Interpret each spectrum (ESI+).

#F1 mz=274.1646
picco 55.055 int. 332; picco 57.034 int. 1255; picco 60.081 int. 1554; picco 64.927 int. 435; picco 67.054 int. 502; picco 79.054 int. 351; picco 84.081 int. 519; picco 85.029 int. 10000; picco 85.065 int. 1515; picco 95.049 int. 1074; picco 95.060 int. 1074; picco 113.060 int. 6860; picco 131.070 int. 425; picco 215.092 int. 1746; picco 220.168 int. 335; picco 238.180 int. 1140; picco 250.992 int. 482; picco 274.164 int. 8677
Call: Fragments are those of a acylcarnitine. Mass fits CAR 6:1;O, C13H23NO5, as [M+H]+. Only the carbons, unsaturation and extra oxygens of the chain are known. Eluted at 7.6 min.
Peak formulas, by exact mass: m/z 57.034 C3H5O+; m/z 60.081 C3H10N+; m/z 67.054 C5H7+; m/z 84.081 C5H10N+; m/z 85.029 C4H5O2+; m/z 85.065 C5H9O+; m/z 95.049 C6H7O+; m/z 113.060 C6H9O2+; m/z 131.070 C6H11O3+; m/z 215.092 C10H15O5+ (C3H9N lost); m/z 274.164 C13H24NO5+ (precursor)

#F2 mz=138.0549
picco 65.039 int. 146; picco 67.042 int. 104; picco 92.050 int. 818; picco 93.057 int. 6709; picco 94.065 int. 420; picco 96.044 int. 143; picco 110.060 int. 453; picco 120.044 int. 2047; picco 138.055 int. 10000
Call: [M+H]+, C7H7NO2, O=C(O)Cc1cccnc1, 3-Pyridylacetic acid [level 2]. Eluted at 7.8 min.
Peak formulas, by exact mass: m/z 92.050 C6H6N+ (CH2O2 lost); m/z 93.057 C6H7N+•; m/z 94.065 C6H8N+ (CO2 lost); m/z 110.060 C6H8NO+ (CO lost); m/z 120.044 C7H6NO+ (H2O lost); m/z 138.055 C7H8NO2+ (precursor)

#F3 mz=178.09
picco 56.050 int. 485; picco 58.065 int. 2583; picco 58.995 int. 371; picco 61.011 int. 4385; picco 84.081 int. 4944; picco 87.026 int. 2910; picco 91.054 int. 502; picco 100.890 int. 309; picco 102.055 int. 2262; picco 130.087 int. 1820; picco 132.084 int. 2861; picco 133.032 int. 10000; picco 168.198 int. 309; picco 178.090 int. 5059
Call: [M+H]+ of C7H15NO2S; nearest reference N(CC)C(CCSC)C(=O)O, or a close isomer. Eluted at 7.9 min.
Peak formulas, by exact mass: m/z 58.995 C2H3S+; m/z 61.011 C2H5S+; m/z 84.081 C5H10N+ (C2H6O2S lost); m/z 87.026 C4H7S+ (C3H9NO2 lost); m/z 102.055 C4H8NO2+ (C3H8S lost); m/z 130.087 C6H12NO2+ (CH4S lost); m/z 132.084 C6H14NS+ (CH2O2 lost); m/z 133.032 C5H9O2S+ (C2H7N lost); m/z 178.090 C7H16NO2S+ (precursor)

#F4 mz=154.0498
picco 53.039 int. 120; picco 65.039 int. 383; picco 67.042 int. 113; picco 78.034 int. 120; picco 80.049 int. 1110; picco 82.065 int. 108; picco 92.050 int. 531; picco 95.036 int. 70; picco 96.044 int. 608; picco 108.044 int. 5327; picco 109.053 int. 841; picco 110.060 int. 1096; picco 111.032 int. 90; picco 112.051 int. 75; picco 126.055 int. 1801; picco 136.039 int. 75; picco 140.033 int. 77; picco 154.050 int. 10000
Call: C7H7NO3, [M+H]+: 1-Methyl-6-oxo-1,6-dihydropyridine-3-carboxylic acid or an isomer (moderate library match). Cn1cc(C(=O)O)ccc1=O. Eluted at 8.0 min.
Peak formulas, by exact mass: m/z 53.039 C4H5+; m/z 65.039 C5H5+ (C2H3NO3 lost); m/z 78.034 C5H4N+ (C2H4O3 lost); m/z 80.049 C5H6N+ (C2H2O3 lost); m/z 82.065 C5H8N+ (C2O3 lost); m/z 96.044 C5H6NO+ (C2H2O2 lost); m/z 108.044 C6H6NO+ (CH2O2 lost); m/z 110.060 C6H8NO+ (CO2 lost); m/z 126.055 C6H8NO2+ (CO lost); m/z 140.033 C6H6NO3+ (CH2 lost); m/z 154.050 C7H8NO3+ (precursor)

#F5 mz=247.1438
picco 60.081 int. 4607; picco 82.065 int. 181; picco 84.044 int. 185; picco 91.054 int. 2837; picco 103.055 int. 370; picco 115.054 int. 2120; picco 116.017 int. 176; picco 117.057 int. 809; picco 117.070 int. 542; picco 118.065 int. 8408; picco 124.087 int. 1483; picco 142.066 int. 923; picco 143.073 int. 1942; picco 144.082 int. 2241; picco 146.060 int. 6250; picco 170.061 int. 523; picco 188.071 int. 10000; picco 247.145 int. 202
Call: Putatively Hypaphorine (C14H19N2O2, [M]+): C[N+](C)(C)C(Cc1c[nH]c2ccccc12)C(=O)O. Eluted at 8.1 min.
Peak formulas, by exact mass: m/z 60.081 C3H10N+ protonated trimethylamine; m/z 91.054 C7H7+; m/z 103.055 C8H7+; m/z 115.054 C9H7+; m/z 117.070 C9H9+; m/z 118.065 C8H8N+; m/z 142.066 C10H8N+; m/z 143.073 C10H9N+•; m/z 144.082 C10H10N+; m/z 146.060 C9H8NO+; m/z 188.071 C11H10NO2+ (C3H9N lost); m/z 247.145 C14H19N2O2+ (precursor)

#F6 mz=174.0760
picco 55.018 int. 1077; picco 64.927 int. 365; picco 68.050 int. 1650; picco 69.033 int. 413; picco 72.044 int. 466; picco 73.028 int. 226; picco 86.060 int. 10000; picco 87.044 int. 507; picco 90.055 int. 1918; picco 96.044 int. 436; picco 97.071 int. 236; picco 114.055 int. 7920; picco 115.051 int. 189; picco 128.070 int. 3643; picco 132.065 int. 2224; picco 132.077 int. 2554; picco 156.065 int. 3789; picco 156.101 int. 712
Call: [M+H]+ of C7H11NO4. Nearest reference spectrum Oxaceprol, CC(=O)N1CC(O)CC1C(=O)O; the fit is partial, so an isomer is as likely. Class: Carboxylic acids and derivatives. Eluted at 8.6 min.
Peak formulas, by exact mass: m/z 68.050 C4H6N+; m/z 86.060 C4H8NO+ (C3H4O3 lost); m/z 114.055 C5H8NO2+ (C2H4O2 lost); m/z 128.070 C6H10NO2+ (CH2O2 lost); m/z 132.065 C5H10NO3+ (C2H2O lost); m/z 156.065 C7H10NO3+ (H2O lost)

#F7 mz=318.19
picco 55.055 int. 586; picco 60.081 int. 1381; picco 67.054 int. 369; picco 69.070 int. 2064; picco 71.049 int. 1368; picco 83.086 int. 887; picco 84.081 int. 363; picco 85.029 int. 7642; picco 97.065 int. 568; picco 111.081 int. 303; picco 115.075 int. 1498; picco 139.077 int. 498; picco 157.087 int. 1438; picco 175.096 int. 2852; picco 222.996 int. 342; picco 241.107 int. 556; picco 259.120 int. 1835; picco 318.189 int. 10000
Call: CAR 8:1;O2, C15H27NO6, [M+H]+; acylcarnitine by its class-specific fragments. Only the carbons, unsaturation and extra oxygens of the chain are known. Eluted at 8.7 min.
Peak formulas, by exact mass: m/z 55.055 C4H7+; m/z 60.081 C3H10N+; m/z 67.054 C5H7+; m/z 69.070 C5H9+; m/z 71.049 C4H7O+; m/z 83.086 C6H11+; m/z 84.081 C5H10N+; m/z 85.029 C4H5O2+; m/z 97.065 C6H9O+; m/z 115.075 C6H11O2+; m/z 157.087 C8H13O3+; m/z 175.096 C8H15O4+; m/z 241.107 C12H17O5+ (C3H11NO lost); m/z 318.189 C15H28NO6+ (precursor)

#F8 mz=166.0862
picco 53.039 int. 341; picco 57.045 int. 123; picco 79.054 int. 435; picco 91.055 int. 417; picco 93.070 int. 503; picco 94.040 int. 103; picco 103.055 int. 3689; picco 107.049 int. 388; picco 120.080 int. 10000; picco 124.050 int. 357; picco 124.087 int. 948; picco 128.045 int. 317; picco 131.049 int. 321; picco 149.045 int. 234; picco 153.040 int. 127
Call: Neutral formula C9H11NO2 ([M+H]+); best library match Phenylalanine, SMILES NC(Cc1ccccc1)C(=O)O. Compound class: Carboxylic acids and derivatives. Eluted at 9.2 min.
Peak formulas, by exact mass: m/z 53.039 C4H5+; m/z 79.054 C6H7+ (C3H5NO2 lost); m/z 91.055 C7H7+ benzyl/tropylium; m/z 93.070 C7H9+ (C2H3NO2 lost); m/z 103.055 C8H7+ (CH5NO2 lost); m/z 107.049 C7H7O+ (C2H5NO lost); m/z 120.080 C8H10N+ phenylalanine immonium

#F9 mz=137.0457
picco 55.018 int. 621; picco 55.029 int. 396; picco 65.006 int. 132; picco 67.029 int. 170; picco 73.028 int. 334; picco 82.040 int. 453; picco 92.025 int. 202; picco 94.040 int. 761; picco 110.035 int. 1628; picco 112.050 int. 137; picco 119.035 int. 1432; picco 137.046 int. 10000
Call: C5H4N4O, seen as [M+H]+. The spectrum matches Hypoxanthine, Oc1ncnc2[nH]cnc12 (MSI level 2). Compound class: Organoheterocyclic compounds / Imidazopyrimidines. Eluted at 9.3 min.
Peak formulas, by exact mass: m/z 55.029 C2H3N2+ (C3H2N2O lost); m/z 67.029 C3H3N2+ (C2H2N2O lost); m/z 82.040 C3H4N3+ (C2HNO lost); m/z 92.025 C4H2N3+ (CH3NO lost); m/z 94.040 C4H4N3+ (HNCO lost); m/z 110.035 C4H4N3O+ (HCN lost); m/z 119.035 C5H3N4+ (H2O lost); m/z 137.046 C5H5N4O+ (precursor)

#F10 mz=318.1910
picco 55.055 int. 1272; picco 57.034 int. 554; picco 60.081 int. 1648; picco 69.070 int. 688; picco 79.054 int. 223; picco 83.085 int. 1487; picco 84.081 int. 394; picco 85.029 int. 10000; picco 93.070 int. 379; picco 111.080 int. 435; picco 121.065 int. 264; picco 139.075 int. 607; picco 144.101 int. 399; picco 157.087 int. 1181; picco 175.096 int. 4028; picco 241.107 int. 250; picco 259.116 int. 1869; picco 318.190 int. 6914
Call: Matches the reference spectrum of Suberoyl-L-carnitine. Formula C15H27NO6, ion [M+H]+, structure C[N+](C)(C)C(CCC(=O)[O-])OC(=O)CCCCCCC(=O)O. Isomers are not excluded. Eluted at 9.3 min.
Peak formulas, by exact mass: m/z 60.081 C3H10N+ protonated trimethylamine; m/z 69.070 C5H9+; m/z 83.085 C6H11+; m/z 85.029 C4H5O2+; m/z 111.080 C7H11O+; m/z 139.075 C8H11O2+; m/z 144.101 C7H14NO2+; m/z 157.087 C8H13O3+; m/z 175.096 C8H15O4+; m/z 241.107 C12H17O5+ (C3H11NO lost); m/z 318.190 C15H28NO6+ (precursor)

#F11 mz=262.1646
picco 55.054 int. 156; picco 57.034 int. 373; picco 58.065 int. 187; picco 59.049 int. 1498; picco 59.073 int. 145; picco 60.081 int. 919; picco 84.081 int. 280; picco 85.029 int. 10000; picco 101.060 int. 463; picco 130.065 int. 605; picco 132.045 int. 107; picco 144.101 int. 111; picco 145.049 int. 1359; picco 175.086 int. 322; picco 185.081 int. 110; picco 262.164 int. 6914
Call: acylcarnitine; CAR 5:0;O; C12H23NO5; [M+H]+. Eluted at 9.4 min.
Peak formulas, by exact mass: m/z 59.049 C3H7O+; m/z 60.081 C3H10N+; m/z 85.029 C4H5O2+; m/z 101.060 C5H9O2+; m/z 130.065 C9H8N+; m/z 145.049 C6H9O4+; m/z 262.164 C12H24NO5+ (precursor)

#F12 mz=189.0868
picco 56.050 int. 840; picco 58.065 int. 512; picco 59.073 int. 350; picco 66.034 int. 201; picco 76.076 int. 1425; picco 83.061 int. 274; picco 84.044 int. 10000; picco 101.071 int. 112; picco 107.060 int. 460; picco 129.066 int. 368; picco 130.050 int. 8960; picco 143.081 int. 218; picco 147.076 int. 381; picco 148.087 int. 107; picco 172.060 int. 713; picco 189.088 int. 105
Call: [M+H]+ of Aceglutamide (C7H12N2O4); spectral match. CC(=O)NC(CCC(N)=O)C(=O)O. Eluted at 9.5 min.
Peak formulas, by exact mass: m/z 56.050 C3H6N+; m/z 83.061 C4H7N2+; m/z 84.044 C4H6NO+; m/z 101.071 C4H9N2O+ (C3H4O3 lost); m/z 129.066 C5H9N2O2+ (C2H4O2 lost); m/z 130.050 C5H8NO3+ (C2H5NO lost); m/z 143.081 C6H11N2O2+ (CH2O2 lost); m/z 147.076 C5H11N2O3+ (C2H2O lost); m/z 172.060 C7H10NO4+ (NH3 lost); m/z 189.088 C7H13N2O4+ (precursor)

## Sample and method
Organism: Homo sapiens
Acquired on: Q Exactive
Study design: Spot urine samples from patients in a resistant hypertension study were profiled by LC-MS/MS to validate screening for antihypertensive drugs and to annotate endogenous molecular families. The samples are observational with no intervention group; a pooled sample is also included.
Material: urine
Clinical group: resistant hypertension patients
Extract: chloroform/methanol/water (1:3:1)
Smoking: Smoker
Method: pHILIC, Q Exactive, positive mode MS/MS
Study: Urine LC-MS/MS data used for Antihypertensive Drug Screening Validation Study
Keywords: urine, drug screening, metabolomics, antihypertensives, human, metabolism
